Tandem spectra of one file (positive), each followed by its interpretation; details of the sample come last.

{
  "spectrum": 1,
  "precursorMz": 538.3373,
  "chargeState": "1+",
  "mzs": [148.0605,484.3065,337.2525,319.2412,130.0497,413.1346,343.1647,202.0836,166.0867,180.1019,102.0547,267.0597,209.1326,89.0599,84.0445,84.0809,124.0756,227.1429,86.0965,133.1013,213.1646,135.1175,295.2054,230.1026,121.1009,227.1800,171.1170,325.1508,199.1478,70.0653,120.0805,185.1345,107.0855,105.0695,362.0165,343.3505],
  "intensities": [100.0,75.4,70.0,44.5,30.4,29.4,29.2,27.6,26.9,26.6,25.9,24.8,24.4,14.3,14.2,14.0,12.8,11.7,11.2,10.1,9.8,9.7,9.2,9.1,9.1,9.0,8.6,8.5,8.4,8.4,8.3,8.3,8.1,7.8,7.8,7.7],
  "label": ["C5H10NO4+","C29H42NO5+ (3 H2O lost)","","","C5H8NO3+","","","","","","C4H8NO2+","","C16H17+","","C4H6NO+","","","C16H19O+","","C10H13+","C16H21+","C10H15+","C21H27O+","C10H16NO5+","C9H13+","C17H23+","C13H15+","","C15H19+","","","","C8H11+","","",""]
}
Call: Tentative: Glu-CA (C29H47NO8, [M+H]+), CC(CCC(=O)NC(CCC(=O)O)C(=O)O)C1CCC2C3C(O)CC4CC(O)CCC4(C)C3CC(O)C12C, or a close isomer. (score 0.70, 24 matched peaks). Eluted at 266 s.

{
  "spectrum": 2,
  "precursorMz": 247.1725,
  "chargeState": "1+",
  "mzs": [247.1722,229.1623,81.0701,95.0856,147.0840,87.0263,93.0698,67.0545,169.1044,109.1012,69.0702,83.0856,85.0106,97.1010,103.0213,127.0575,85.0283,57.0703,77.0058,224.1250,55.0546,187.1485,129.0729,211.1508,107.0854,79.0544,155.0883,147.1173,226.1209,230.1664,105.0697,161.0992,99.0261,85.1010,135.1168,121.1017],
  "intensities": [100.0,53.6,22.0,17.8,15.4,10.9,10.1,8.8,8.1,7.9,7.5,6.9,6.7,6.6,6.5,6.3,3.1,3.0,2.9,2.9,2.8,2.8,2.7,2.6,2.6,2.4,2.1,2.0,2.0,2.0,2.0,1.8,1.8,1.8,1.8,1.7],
  "label": ["C13H27O2S+ precursor","C13H25OS+ (H2O lost)","C6H9+","C7H11+","C7H15OS+","C4H7S+","C7H9+","C5H7+","C10H17S+ (C3H10O2 lost)","C8H13+","C5H9+","C6H11+","C4H5S+","C7H13+","C4H7OS+","C7H11S+","C4H5O2+","C4H9+","C2H5OS+","","C4H7+","","C7H13S+","C13H23S+ (2 H2O lost)","C8H11+","C6H7+","","","","","","","","","",""]
}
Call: Precursor ion composition C13H27O2S+; no structure assigned. Eluted at 273 s.

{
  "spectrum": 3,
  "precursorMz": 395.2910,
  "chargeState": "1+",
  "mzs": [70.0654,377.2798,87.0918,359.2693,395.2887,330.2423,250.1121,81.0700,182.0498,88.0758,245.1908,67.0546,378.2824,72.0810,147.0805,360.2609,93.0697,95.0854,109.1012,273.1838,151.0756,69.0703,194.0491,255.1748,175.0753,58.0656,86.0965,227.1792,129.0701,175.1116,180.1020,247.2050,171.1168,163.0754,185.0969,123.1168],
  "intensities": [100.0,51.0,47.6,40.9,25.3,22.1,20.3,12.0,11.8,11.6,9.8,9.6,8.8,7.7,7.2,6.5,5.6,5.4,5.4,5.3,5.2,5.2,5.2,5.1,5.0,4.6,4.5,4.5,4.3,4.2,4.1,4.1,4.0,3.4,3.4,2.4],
  "label": ["C4H8N+","C22H37N2O3+ (H2O lost)","C4H11N2+","C22H35N2O2+ (2 H2O lost)","C22H39N2O4+ precursor","C21H32NO2+ (CH7NO2 lost)","","C6H9+","","C4H10NO+","C17H25O+","C5H7+","","C4H10N+","C10H11O+","","C7H9+","C7H11+","C8H13+","","C9H11O2+","C5H9+","","","C11H11O2+","C3H8N+","C5H12N+","","C10H9+","C12H15O+","C10H14NO2+","C17H27O+","","","",""]
}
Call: Likely formula C22H38N2O4 ([M+H]+, ion C22H39N2O4+). Eluted at 269 s.

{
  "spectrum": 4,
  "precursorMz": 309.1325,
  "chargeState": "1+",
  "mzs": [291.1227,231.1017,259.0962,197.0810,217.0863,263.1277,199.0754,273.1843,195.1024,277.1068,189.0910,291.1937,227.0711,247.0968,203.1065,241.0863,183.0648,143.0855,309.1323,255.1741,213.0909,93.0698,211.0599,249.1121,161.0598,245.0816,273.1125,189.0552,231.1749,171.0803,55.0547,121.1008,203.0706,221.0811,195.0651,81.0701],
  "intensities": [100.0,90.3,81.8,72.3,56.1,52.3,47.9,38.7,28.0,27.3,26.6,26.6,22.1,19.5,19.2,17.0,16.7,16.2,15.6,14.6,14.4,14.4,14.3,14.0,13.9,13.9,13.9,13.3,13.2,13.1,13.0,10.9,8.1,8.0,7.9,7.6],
  "label": ["C16H19O5+ (H2O lost)","C14H15O3+ (C2H6O3 lost)","C15H15O4+ (CH6O2 lost)","C10H13O4+","C13H13O3+ (C3H8O3 lost)","C15H19O4+ (CH2O2 lost)","C13H11O2+","","C11H15O3+","C15H17O5+ (CH4O lost)","C12H13O2+","","C14H11O3+ (C2H10O3 lost)","C14H15O4+ (C2H6O2 lost)","C13H15O2+","C15H13O3+ (CH8O3 lost)","C9H11O4+","C11H11+","C16H21O6+ precursor","","C14H13O2+ (C2H8O4 lost)","C7H9+","C10H11O5+ (C6H10O lost)","C14H17O4+ (C2H4O2 lost)","C10H9O2+","C14H13O4+ (C2H8O2 lost)","C16H17O4+ (2 H2O lost)","C11H9O3+","","C12H11O+","C4H7+","C9H13+","C12H11O3+","C12H13O4+ (C4H8O2 lost)","C10H11O4+","C6H9+"]
}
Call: Likely formula C16H20O6 ([M+H]+, ion C16H21O6+). Likely class: Prenol lipids. Eluted at 267 s.
Chance of each structure for C16H20O6 [M+H]+: COC1=C(OC)C(=O)C(CCC2(C)CCC(=O)O2)=C(C)C1=O: 30%; COC1=C(OC)C(=O)C(CC=C(C)CCC(=O)O)=C(C)C1=O: 17%; COCC12C(=O)C(OC)=CC(=O)C1CC=C(C)C2CC(=O)O: 9%; C=CCC1=C(C(C)(C)CC(=O)O)C(=O)C(OC)=C(OC)C1=O: 4%; something else: 40%

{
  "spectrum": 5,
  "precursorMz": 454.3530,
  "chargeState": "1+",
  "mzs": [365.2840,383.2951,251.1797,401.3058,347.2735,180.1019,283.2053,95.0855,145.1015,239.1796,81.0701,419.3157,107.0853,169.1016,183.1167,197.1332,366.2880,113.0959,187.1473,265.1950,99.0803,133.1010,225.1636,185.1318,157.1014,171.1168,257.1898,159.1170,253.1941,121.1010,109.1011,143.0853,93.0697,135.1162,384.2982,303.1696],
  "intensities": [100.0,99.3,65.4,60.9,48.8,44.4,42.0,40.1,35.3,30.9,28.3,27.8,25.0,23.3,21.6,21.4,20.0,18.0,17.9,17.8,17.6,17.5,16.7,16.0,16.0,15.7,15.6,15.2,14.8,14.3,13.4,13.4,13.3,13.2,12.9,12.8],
  "label": ["C26H37O+ (H11NO4 lost)","C26H39O2+ (H9NO3 lost)","","C26H41O3+ (2 H2O + NH3 lost)","","C10H14NO2+","","C7H11+","C11H13+","C18H23+","C6H9+","C26H43O4+ (H2O + NH3 lost)","C8H11+","C13H13+","C14H15+","C15H17+","","C7H13O+","C14H19+","","C6H11O+","C10H13+","C17H21+","C14H17+","C12H13+","C13H15+","","C12H15+","","C9H13+","C8H13+","C11H11+","C7H9+","C10H15+","",""]
}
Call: The ion is C26H48NO5+. Likely class: Steroids and steroid derivatives. Eluted at 270 s.

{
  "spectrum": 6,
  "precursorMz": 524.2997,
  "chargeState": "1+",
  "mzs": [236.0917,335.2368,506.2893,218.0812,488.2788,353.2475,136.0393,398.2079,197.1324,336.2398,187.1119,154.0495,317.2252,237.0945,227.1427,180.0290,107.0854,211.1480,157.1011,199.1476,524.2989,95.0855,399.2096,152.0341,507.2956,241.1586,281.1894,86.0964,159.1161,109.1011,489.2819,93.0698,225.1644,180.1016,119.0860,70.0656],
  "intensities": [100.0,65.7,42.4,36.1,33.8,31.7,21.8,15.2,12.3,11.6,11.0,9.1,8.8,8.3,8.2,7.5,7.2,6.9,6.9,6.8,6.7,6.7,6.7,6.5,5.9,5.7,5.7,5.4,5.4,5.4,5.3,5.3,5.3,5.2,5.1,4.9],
  "label": ["C12H14NO4+","C24H31O+","C31H40NO5+ (H2O lost)","C12H12NO3+","C31H38NO4+ (2 H2O lost)","C24H33O2+","C7H6NO2+","C24H30O5+•","C15H17+","","C13H15O+","C7H8NO3+","C24H29+","","C16H19O+","C8H6NO4+","C8H11+","C16H19+","C12H13+","C15H19+","C31H42NO6+ precursor","C7H11+","","C7H6NO3+","","C17H21O+","C20H25O+","C5H12N+","C12H15+","C8H13+","","C7H9+","C17H21+","C10H14NO2+","C9H11+","C4H8N+"]
}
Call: Tentative composition C31H42NO6+. Eluted at 271 s.

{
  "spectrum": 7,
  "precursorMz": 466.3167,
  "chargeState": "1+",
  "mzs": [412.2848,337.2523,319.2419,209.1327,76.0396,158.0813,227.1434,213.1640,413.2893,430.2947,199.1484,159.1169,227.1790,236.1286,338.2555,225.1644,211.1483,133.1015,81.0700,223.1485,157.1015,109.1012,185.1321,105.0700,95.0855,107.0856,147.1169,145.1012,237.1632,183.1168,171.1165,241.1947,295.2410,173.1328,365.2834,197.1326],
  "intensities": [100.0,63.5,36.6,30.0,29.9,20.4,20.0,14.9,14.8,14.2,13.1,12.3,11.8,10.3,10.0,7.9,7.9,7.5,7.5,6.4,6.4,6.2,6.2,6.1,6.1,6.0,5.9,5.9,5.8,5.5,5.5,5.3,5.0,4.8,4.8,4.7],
  "label": ["C26H38NO3+ (3 H2O lost)","C24H33O+","C24H31+","C16H17+","C2H6NO2+","C7H12NO3+ (piece *C(C)CCC(=O)NCC(=O)O)","C16H19O+","C16H21+","","C26H40NO4+ (2 H2O lost)","C15H19+","C12H15+","C17H23+","","","C17H21+","C16H19+","C10H13+","C6H9+","C17H19+","C12H13+","C8H13+","C14H17+","C8H9+","C7H11+","C8H11+","C11H15+","C11H13+","C18H21+","C14H15+","C13H15+","C18H25+","","","","C15H17+"]
}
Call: [M+H]+ of glycocholic acid (C26H43NO6); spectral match. CC(CCC(=O)NCC(=O)O)C1CCC2C3C(O)CC4CC(O)CCC4(C)C3CC(O)C12C Stereochemistry is not determined. Compound class: Steroids and steroid derivatives. Eluted at 269 s.

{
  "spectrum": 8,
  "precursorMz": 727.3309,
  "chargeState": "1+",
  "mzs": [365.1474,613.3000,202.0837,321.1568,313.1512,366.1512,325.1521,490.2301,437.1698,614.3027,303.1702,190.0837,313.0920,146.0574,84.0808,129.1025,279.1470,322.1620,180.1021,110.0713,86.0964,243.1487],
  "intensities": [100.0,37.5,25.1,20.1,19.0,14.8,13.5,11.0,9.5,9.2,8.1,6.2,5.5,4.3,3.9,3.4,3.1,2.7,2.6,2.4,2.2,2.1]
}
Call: Unknown. Eluted at 272 s.

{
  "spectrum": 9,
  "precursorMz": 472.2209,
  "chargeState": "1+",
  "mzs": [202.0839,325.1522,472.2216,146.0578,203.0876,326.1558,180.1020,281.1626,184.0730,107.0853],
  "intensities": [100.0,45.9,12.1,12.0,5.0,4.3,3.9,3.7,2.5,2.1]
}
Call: Not annotated. Eluted at 269 s.

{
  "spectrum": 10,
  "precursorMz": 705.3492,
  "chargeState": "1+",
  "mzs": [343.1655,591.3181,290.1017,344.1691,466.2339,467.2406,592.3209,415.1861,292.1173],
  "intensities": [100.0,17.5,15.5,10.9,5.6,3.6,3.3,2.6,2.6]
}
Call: Unassigned. Eluted at 272 s.

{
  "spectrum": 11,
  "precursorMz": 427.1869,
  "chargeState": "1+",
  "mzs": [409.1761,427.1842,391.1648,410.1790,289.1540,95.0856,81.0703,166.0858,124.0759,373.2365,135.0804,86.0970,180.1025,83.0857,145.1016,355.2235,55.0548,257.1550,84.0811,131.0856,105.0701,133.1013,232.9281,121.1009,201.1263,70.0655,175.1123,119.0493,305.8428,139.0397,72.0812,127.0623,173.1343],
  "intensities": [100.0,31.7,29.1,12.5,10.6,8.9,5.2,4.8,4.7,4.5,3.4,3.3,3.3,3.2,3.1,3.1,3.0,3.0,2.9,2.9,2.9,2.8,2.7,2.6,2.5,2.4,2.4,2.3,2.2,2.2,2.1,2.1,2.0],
  "label": ["C23H25N2O5+ (H2O lost)","C23H27N2O6+ precursor","C23H23N2O4+ (2 H2O lost)","","C16H21N2O3+","C7H11+","C6H9+","C9H12NO2+","C7H10NO+","","","","","","","","","","","","","","","","","","","","","","","",""]
}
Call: The ion is C23H27N2O6+. Eluted at 268 s.

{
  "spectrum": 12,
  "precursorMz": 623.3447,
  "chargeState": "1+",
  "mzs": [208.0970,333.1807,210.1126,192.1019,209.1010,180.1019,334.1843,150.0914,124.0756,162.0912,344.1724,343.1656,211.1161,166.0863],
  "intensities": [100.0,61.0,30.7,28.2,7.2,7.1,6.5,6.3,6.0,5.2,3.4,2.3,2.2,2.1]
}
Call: Unknown. Eluted at 270 s.

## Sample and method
Sample origin: Homo sapiens
Acquired on: Q Exactive
Preparation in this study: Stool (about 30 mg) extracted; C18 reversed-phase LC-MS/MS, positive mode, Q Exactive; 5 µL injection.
Run details: clinical group: inflammatory bowel disease; method: C18 reversed-phase, positive mode, Q Exactive; material: feces
Study: SEED - Hyperbaric
Accession: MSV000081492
